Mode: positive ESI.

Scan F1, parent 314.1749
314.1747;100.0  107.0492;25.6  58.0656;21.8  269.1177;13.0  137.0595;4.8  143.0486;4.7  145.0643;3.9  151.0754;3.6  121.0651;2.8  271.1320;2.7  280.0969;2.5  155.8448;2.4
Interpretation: Lotusine, C19H24NO3, [M]+, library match (level 2). SMILES COc1cc2c(cc1O)CC[N+](C)(C)C2Cc1ccc(O)cc1 The isomer Magnocurarine (COc1cc2c(cc1O)C(Cc1ccc(O)cc1)[N+](C)(C)CC2) fits about as well. Belongs to Isoquinolines and derivatives. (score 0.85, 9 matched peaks). Observed at 0.7 min.
Peak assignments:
  314.1747 C19H24NO3+ (precursor)
  271.1320 C17H19O3+ (loss of C2H5N)
  269.1177 C17H17O3+ (loss of C2H7N)
  151.0754 C9H11O2+
  145.0643 C10H9O+
  143.0486 C10H7O+
  137.0595 C8H9O2+
  121.0651 C8H9O+
  107.0492 C7H7O+
  58.0656 C3H8N+

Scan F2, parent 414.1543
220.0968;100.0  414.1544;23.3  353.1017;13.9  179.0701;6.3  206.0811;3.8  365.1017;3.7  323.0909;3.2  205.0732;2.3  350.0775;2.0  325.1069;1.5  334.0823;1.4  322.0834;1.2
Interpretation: [M+H]+, C22H23NO7, COc1ccc2c(c1OC)C(=O)OC2C1c2c(cc3c(c2OC)OCO3)CCN1C, Noscapine [level 2] A positional isomer or stereoisomer could give the same spectrum. Belongs to Alkaloids and derivatives / Phthalide isoquinolines. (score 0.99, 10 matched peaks). Observed at 2.2 min.
Peak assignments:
  414.1544 C22H24NO7+ (precursor)
  365.1017 C21H17O6+ (loss of CH7NO)
  353.1017 C20H17O6+ (loss of C2H7NO)
  325.1069 C19H17O5+ (loss of C3H7NO2)
  323.0909 C19H15O5+ (loss of C3H9NO2)
  220.0968 C12H14NO3+ (*C1c2c(cc3c(c2OC)OCO3)CCN1C)
  206.0811 C11H12NO3+
  179.0701 C10H11O3+

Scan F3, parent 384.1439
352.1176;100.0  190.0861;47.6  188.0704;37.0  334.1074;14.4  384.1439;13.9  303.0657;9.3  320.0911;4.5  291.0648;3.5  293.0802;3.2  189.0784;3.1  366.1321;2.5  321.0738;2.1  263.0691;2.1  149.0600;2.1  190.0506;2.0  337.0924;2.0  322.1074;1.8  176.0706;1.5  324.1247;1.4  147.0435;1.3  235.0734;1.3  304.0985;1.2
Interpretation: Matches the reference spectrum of Rhoeadine. Formula C21H21NO6, ion [M+H]+, structure O1COc2cc3c(cc21)CCN(C)C1c2ccc4c(c2C(OC)OC31)OCO4. (Alkaloids and derivatives > Rhoeadine alkaloids). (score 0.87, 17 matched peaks). Observed at 2.1 min.
Peak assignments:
  384.1439 C21H22NO6+ (precursor)
  352.1176 C20H18NO5+ (loss of CH4O)
  334.1074 C20H16NO4+ (loss of CH6O2)
  322.1074 C19H16NO4+ (loss of C2H6O2)
  320.0911 C19H14NO4+ (loss of C2H8O2)
  303.0657 C19H11O4+ (loss of C2H11NO2)
  293.0802 C18H13O4+ (loss of C3H9NO2)
  291.0648 C18H11O4+ (loss of C3H11NO2)
  190.0861 C11H12NO2+
  190.0506 C10H8NO3+
  188.0704 C11H10NO2+
  176.0706 C10H10NO2+
  149.0600 C9H9O2+

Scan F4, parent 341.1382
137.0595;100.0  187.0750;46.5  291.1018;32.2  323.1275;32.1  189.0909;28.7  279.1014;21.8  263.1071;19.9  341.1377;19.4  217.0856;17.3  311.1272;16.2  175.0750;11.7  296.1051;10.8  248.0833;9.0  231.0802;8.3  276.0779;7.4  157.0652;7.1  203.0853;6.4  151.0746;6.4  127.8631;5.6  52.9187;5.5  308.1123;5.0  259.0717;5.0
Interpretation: Ion formula C20H21O5+; adduct and structure open. Confidence 1.00. Observed at 0.9 min.
Peak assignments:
  341.1377 C20H21O5+ (precursor)
  323.1275 C20H19O4+ (loss of H2O)
  311.1272 C19H19O4+ (loss of CH2O)
  296.1051 C18H16O4+•
  291.1018 C19H15O3+ (loss of CH6O2)
  279.1014 C18H15O3+ (loss of C2H6O2)
  263.1071 C18H15O2+ (loss of C2H6O3)
  231.0802 C17H11O+
  217.0856 C13H13O3+
  203.0853 C16H11+
  189.0909 C12H13O2+
  187.0750 C12H11O2+
  175.0750 C11H11O2+
  157.0652 C11H9O+
  151.0746 C9H11O2+
  137.0595 C8H9O2+

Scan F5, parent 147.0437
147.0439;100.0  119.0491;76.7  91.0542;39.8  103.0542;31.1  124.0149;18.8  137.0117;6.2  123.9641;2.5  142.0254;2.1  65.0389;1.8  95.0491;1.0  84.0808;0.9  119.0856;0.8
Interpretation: Ion formula C9H7O2+; adduct and structure open. Confidence 1.00. Observed at 2.0 min.
Peak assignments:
  147.0439 C9H7O2+ (precursor)
  119.0491 C8H7O+ (loss of CO)
  103.0542 C8H7+ (loss of CO2)
  91.0542 C7H7+ (loss of C2O2)

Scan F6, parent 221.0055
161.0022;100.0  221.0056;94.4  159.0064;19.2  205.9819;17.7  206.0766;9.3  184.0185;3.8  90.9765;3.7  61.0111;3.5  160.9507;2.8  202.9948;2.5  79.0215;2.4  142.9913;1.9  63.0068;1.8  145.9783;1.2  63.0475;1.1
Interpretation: Unassigned. Observed at 0.8 min.

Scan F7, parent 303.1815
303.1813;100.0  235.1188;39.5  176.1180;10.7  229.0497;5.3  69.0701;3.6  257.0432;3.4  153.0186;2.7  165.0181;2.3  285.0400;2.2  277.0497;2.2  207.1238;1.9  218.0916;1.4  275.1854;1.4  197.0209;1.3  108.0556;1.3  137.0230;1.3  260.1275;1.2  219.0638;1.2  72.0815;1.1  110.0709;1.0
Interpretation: Ion C16H23N4O2+, likely [M+H]+ of C16H22N4O2; structure open. Confidence 0.92. Observed at 0.6 min.
Peak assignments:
  303.1813 C16H23N4O2+ (precursor)
  235.1188 C11H15N4O2+ (loss of C5H8)
  207.1238 C10H15N4O+ (loss of C6H8O)
  176.1180 C10H14N3+
  69.0701 C5H9+

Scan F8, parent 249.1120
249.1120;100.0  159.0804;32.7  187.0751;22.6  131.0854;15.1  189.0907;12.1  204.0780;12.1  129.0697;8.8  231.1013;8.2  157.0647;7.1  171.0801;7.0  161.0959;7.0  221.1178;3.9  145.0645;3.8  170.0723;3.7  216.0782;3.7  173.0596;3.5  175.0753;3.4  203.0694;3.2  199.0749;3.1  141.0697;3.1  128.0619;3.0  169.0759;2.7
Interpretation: Ion formula C14H17O4+; adduct and structure open. Confidence 1.00. Observed at 0.7 min.
Peak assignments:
  249.1120 C14H17O4+ (precursor)
  231.1013 C14H15O3+ (loss of H2O)
  221.1178 C13H17O3+ (loss of CO)
  216.0782 C13H12O3+•
  204.0780 C12H12O3+•
  203.0694 C12H11O3+ (loss of C2H6O)
  199.0749 C13H11O2+ (loss of CH6O2)
  189.0907 C12H13O2+ (loss of C2H4O2)
  187.0751 C12H11O2+ (loss of C2H6O2)
  175.0753 C11H11O2+ (loss of C3H6O2)
  173.0596 C11H9O2+ (loss of C3H8O2)
  171.0801 C12H11O+ (loss of C2H6O3)
  170.0723 C12H10O+•
  161.0959 C11H13O+ (loss of C3H4O3)
  159.0804 C11H11O+ (loss of C3H6O3)
  157.0647 C11H9O+ (loss of C3H8O3)
  145.0645 C10H9O+
  141.0697 C11H9+
  131.0854 C10H11+
  129.0697 C10H9+

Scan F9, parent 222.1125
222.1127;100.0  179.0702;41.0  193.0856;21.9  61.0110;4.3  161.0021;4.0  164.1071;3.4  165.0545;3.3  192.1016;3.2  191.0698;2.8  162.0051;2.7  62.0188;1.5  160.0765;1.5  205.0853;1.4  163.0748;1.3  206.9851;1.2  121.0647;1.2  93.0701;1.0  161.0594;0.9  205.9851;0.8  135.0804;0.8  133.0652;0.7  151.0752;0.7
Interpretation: Putatively hydrocotarnine (C12H15NO3, [M+H]+): COc1c2c(cc3c1OCO3)CCN(C)C2 No standard was run, so an isomer is possible. (Organoheterocyclic compounds > Tetrahydroisoquinolines). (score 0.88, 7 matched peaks). Observed at 0.6 min.
Peak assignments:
  222.1127 C12H16NO3+ (precursor)
  205.0853 C12H13O3+ (loss of NH3)
  193.0856 C11H13O3+ (loss of CH3N)
  192.1016 C11H14NO2+ (loss of CH2O)
  191.0698 C11H11O3+ (loss of CH5N)
  179.0702 C10H11O3+ (loss of C2H5N)
  165.0545 C9H9O3+ (loss of C3H7N)
  164.1071 C10H14NO+ (loss of C2H2O2)

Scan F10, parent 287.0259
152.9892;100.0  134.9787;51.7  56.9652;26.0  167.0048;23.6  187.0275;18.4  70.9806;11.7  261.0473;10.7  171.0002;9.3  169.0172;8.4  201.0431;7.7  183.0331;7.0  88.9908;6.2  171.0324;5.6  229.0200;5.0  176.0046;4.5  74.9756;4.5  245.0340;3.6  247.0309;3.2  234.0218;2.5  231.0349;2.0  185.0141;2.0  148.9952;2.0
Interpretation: Unassigned. Observed at 1.1 min.

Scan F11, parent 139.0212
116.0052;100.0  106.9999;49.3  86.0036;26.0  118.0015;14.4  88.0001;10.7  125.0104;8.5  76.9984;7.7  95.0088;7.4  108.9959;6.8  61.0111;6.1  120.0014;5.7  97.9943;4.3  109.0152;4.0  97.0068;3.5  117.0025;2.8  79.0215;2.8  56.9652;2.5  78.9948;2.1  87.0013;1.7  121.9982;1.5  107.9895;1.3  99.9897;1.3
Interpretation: No confident match or formula. Observed at 0.9 min.

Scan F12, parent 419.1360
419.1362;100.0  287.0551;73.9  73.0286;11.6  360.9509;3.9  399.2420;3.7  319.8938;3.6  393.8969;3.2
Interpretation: Unassigned. Observed at 2.0 min.

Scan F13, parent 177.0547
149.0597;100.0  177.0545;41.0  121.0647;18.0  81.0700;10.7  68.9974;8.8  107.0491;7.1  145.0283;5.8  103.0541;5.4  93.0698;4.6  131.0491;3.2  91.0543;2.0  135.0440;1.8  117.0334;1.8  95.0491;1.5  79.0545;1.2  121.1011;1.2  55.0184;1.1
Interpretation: Ion formula C10H9O3+; adduct and structure open. Likely class: Benzofurans. Confidence 1.00. Observed at 2.7 min.
Peak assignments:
  177.0545 C10H9O3+ (precursor)
  149.0597 C9H9O2+ (loss of CO)
  145.0283 C9H5O2+ (loss of CH4O)
  121.0647 C8H9O+ (loss of C2O2)
  107.0491 C7H7O+ (loss of C3H2O2)
  103.0541 C8H7+ (loss of C2H2O3)
  93.0698 C7H9+ (loss of C3O3)
  68.9974 C3HO2+

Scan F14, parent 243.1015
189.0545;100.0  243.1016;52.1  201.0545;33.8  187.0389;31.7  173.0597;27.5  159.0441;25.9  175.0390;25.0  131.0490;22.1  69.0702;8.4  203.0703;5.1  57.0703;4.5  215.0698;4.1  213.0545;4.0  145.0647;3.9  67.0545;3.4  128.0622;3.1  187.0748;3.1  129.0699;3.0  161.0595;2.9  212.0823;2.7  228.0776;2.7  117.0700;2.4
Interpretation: Ion formula C15H15O3+; adduct and structure open. Likely class: Coumarins and derivatives. Confidence 1.00. Observed at 2.4 min.
Peak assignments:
  243.1016 C15H15O3+ (precursor)
  215.0698 C13H11O3+ (loss of C2H4)
  213.0545 C13H9O3+ (loss of C2H6)
  203.0703 C12H11O3+ (loss of C3H4)
  201.0545 C12H9O3+ (loss of C3H6)
  189.0545 C11H9O3+ (loss of C4H6)
  187.0389 C11H7O3+ (loss of C4H8)
  175.0390 C10H7O3+ (loss of C5H8)
  173.0597 C11H9O2+ (loss of C4H6O)
  159.0441 C10H7O2+ (loss of C5H8O)
  131.0490 C9H7O+
  69.0702 C5H9+
  57.0703 C4H9+

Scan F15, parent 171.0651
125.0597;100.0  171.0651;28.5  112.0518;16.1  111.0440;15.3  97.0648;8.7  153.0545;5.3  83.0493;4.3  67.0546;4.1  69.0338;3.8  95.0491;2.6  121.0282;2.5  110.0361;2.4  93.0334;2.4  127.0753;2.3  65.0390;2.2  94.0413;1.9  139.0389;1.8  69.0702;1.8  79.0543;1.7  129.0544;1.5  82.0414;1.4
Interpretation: Ion formula C8H11O4+; adduct and structure open. Another ion of the same compound would help confirm this. Confidence 0.98. Observed at 1.1 min.
Peak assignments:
  171.0651 C8H11O4+ (precursor)
  153.0545 C8H9O3+ (loss of H2O)
  125.0597 C7H9O2+ (loss of CH2O2)
  111.0440 C6H7O2+ (loss of C2H4O2)
  97.0648 C6H9O+ (loss of C2H2O3)
  83.0493 C5H7O+ (loss of C3H4O3)
  67.0546 C5H7+

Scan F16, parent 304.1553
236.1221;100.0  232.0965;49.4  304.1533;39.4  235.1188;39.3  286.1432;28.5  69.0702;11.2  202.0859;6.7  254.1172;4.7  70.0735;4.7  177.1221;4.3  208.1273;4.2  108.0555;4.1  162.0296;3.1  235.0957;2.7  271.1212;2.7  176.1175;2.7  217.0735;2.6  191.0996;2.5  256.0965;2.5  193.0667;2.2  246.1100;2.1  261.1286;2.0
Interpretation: No annotation. Observed at 1.0 min.

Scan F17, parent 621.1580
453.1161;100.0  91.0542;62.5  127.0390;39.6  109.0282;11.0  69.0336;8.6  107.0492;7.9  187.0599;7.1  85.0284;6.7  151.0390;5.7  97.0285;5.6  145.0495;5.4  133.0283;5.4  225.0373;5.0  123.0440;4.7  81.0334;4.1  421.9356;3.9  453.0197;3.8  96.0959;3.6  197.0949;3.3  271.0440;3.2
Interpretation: Formula C30H30O13, ion [M+Na]+. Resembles Jacaglabroside b (O=C1C=CC(O)(CC(=O)OCC2OC(OC(=O)CC3(O)C=CC(=O)C=C3)C(OC(=O)Cc3ccccc3)C(O)C2O)C=C1) but not peak for peak; possibly an isomer. Belongs to Lipids and lipid-like molecules / Saccharolipids. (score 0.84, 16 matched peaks). Observed at 2.8 min.
Peak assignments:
  453.1161 C22H22NaO9+
  225.0373 C8H10NaO6+
  187.0599 C8H11O5+
  151.0390 C8H7O3+
  145.0495 C6H9O4+
  133.0283 C8H5O2+
  127.0390 C6H7O3+
  123.0440 C7H7O2+
  109.0282 C6H5O2+
  107.0492 C7H7O+
  97.0285 C5H5O2+
  91.0542 C7H7+
  85.0284 C4H5O2+
  81.0334 C5H5O+
  69.0336 C4H5O+

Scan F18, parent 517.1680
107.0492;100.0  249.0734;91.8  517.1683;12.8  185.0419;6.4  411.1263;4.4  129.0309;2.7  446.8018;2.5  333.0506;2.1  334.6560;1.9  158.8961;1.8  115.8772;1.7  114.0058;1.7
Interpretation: Level 2: C24H30O11 | [M+Na]+ | C1(O)C(O)C(CO)OC(Oc2ccc(COC(=O)C(O)(Cc3ccc(O)cc3)C(C)O)cc2)C1O A positional isomer or stereoisomer could give the same spectrum. Belongs to Organic oxygen compounds / Organooxygen compounds. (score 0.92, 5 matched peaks). Observed at 0.6 min.
Peak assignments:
  517.1683 C24H30NaO11+ (precursor)
  411.1263 C17H24NaO10+
  249.0734 C11H14NaO5+
  185.0419 C6H10NaO5+
  129.0309 C7H6NaO+
  107.0492 C7H7O+

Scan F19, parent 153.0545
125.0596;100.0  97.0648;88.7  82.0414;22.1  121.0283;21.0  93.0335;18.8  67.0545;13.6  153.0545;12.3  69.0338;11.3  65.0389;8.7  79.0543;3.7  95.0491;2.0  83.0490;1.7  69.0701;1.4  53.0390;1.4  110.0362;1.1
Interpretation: Ion formula C8H9O3+; adduct and structure open. Confidence 1.00. Observed at 1.1 min.
Peak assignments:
  153.0545 C8H9O3+ (precursor)
  125.0596 C7H9O2+ (loss of CO)
  121.0283 C7H5O2+ (loss of CH4O)
  97.0648 C6H9O+ (loss of C2O2)
  93.0335 C6H5O+ (loss of C2H4O2)
  69.0338 C4H5O+ (loss of C4H4O2)
  67.0545 C5H7+ (loss of C3H2O3)
  65.0389 C5H5+ (loss of C3H4O3)

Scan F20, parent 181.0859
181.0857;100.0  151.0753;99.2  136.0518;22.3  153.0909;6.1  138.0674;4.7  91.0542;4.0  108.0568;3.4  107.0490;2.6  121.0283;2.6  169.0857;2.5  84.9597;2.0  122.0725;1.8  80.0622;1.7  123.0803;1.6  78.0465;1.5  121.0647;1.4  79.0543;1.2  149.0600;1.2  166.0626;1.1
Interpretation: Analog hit: (3,5-dimethoxyphenyl)methan-1-ol | COc1cc(CO)cc(OC)c1 | [M+H]+ | delta +12.0000 | +C. So [M+H]+ of C10H12O3. The formula is firmer than the structure. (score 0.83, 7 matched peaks). Observed at 2.6 min.
Peak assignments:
  181.0857 C10H13O3+ (precursor)
  151.0753 C9H11O2+ (loss of CH2O)
  136.0518 C8H8O2+•
  123.0803 C8H11O+ (loss of C2H2O2)
  121.0647 C8H9O+ (loss of C2H4O2)
  107.0490 C7H7O+ (loss of C3H6O2)
  91.0542 C7H7+ (loss of C3H6O3)
  79.0543 C6H7+

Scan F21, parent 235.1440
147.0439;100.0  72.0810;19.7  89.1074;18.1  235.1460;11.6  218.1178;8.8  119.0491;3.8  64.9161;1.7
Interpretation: Ion formula C13H19N2O2+; adduct and structure open. Likely class: Cinnamic acids and derivatives. Confidence 1.00. Observed at 2.1 min.
Peak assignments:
  235.1460 C13H19N2O2+ (precursor)
  218.1178 C13H16NO2+ (loss of NH3)
  147.0439 C9H7O2+ (loss of C4H12N2)
  89.1074 C4H13N2+
  72.0810 C4H10N+

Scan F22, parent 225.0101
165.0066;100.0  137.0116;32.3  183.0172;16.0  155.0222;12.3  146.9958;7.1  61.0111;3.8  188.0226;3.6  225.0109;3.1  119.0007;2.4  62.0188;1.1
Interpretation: Best ion formula, uncertain: C7H10KN2O2S+. Confidence 0.85. Observed at 0.6 min.
Peak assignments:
  225.0109 C7H10KN2O2S+ (precursor)
  165.0066 C5H6KN2O2+ (loss of C2H4S)
  155.0222 C4H8KN2O2+ (loss of C3H2S)
  146.9958 C5H4KN2O+ (loss of C2H6OS)
  137.0116 C4H6KN2O+ (loss of C3H4OS)

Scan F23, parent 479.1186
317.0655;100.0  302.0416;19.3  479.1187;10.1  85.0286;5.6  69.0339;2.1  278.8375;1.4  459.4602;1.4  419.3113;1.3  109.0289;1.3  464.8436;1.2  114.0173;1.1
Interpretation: Ion formula C22H23O12+; adduct and structure open. Likely class: Flavonoids. Confidence 1.00. Observed at 2.7 min.
Peak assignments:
  479.1187 C22H23O12+ (precursor)
  317.0655 C16H13O7+
  302.0416 C15H10O7+•
  85.0286 C4H5O2+

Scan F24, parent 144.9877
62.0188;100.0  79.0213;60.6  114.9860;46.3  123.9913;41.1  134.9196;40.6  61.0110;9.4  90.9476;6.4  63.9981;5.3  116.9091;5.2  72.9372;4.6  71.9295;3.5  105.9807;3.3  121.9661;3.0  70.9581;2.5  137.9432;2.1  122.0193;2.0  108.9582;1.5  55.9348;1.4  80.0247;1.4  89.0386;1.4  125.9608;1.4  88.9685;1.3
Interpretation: Unassigned. Observed at 0.8 min.

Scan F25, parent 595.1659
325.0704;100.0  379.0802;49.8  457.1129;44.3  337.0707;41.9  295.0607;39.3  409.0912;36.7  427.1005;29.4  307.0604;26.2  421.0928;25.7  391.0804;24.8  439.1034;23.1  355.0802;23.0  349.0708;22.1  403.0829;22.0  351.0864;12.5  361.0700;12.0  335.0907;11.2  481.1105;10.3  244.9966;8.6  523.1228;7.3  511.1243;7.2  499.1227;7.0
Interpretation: Level 2: Vicenin 2 | C27H30O15 | [M+H]+ | c1cc(O)ccc1-c1cc(=O)c2c(O)c(C3OC(CO)C(O)C(O)C3O)c(O)c(C3OC(CO)C(O)C(O)C3O)c2o1 Alternative with the same formula: 5,7-dihydroxy-3-(4-hydroxyphenyl)-6,8-bis[3,4,5-trihydroxy-6-(hydroxymethyl)oxan-2-yl]chromen-4-one (O=c1c(-c2ccc(O)cc2)coc2c(C3OC(CO)C(O)C(O)C3O)c(O)c(C3OC(CO)C(O)C(O)C3O)c(O)c12). Class: Phenylpropanoids and polyketides > Flavonoids. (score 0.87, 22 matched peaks). Observed at 0.5 min.
Peak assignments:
  523.1228 C27H23O11+ (loss of H8O4)
  511.1243 C26H23O11+ (loss of CH8O4)
  499.1227 C25H23O11+ (loss of C2H8O4)
  457.1129 C23H21O10+
  355.0802 C19H15O7+
  337.0707 C19H13O6+
  325.0704 C18H13O6+
  307.0604 C18H11O5+
  295.0607 C17H11O5+

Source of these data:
MS platform: Q Exactive
Preparation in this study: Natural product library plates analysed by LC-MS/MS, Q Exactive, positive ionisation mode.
Method: Q Exactive, positive mode
Material: natural product library plate
Data set: NIH NPAC ACONN Natural Products - Q-Exactive - Positive
